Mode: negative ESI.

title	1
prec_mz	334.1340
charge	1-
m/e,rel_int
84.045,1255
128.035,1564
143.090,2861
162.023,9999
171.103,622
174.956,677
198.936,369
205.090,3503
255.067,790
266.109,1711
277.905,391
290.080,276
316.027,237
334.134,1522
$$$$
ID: Likely formula C14H25NO6S ([M-H]-, ion C14H24NO6S-). Likely class: Carboxylic acids and derivatives. Energy setting: 25.
Assigned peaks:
- 84.045 C4H6NO-
- 128.035 C5H6NO3-
- 143.090 C8H15S-
- 162.023 C5H8NO3S-
- 171.103 C9H15O3-
- 205.090 C9H17O3S-
- 334.134 C14H24NO6S- (precursor)

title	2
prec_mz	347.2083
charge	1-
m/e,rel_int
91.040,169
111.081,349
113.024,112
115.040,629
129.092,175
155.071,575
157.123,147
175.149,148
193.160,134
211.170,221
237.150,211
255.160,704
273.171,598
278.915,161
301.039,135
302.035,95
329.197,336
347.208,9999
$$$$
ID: Ion formula C17H31O7-; adduct and structure open. Energy setting: 20.
Assigned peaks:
- 91.040 C3H7O3-
- 111.081 C7H11O-
- 113.024 C5H5O3-
- 115.040 C5H7O3-
- 129.092 C7H13O2-
- 155.071 C8H11O3-
- 157.123 C9H17O2-
- 175.149 C13H19-
- 193.160 C13H21O-
- 211.170 C13H23O2-
- 237.150 C14H21O3-
- 255.160 C14H23O4-
- 273.171 C14H25O5-
- 329.197 C17H29O6-
- 347.208 C17H31O7- (precursor)

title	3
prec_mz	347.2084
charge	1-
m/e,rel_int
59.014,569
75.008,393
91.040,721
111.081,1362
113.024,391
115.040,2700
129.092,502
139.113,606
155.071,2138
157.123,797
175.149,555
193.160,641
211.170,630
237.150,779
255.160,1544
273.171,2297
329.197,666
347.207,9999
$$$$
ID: Ion formula C17H31O7-; adduct and structure open. Energy setting: 25.
Assigned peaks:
- 59.014 C2H3O2-
- 75.008 C2H3O3-
- 91.040 C3H7O3-
- 111.081 C7H11O-
- 113.024 C5H5O3-
- 115.040 C5H7O3-
- 129.092 C7H13O2-
- 139.113 C9H15O-
- 155.071 C8H11O3-
- 157.123 C9H17O2-
- 175.149 C13H19-
- 193.160 C13H21O-
- 211.170 C13H23O2-
- 237.150 C14H21O3-
- 255.160 C14H23O4-
- 273.171 C14H25O5-
- 329.197 C17H29O6-
- 347.207 C17H31O7- (precursor)

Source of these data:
Source given for the study: Homo sapiens
Project: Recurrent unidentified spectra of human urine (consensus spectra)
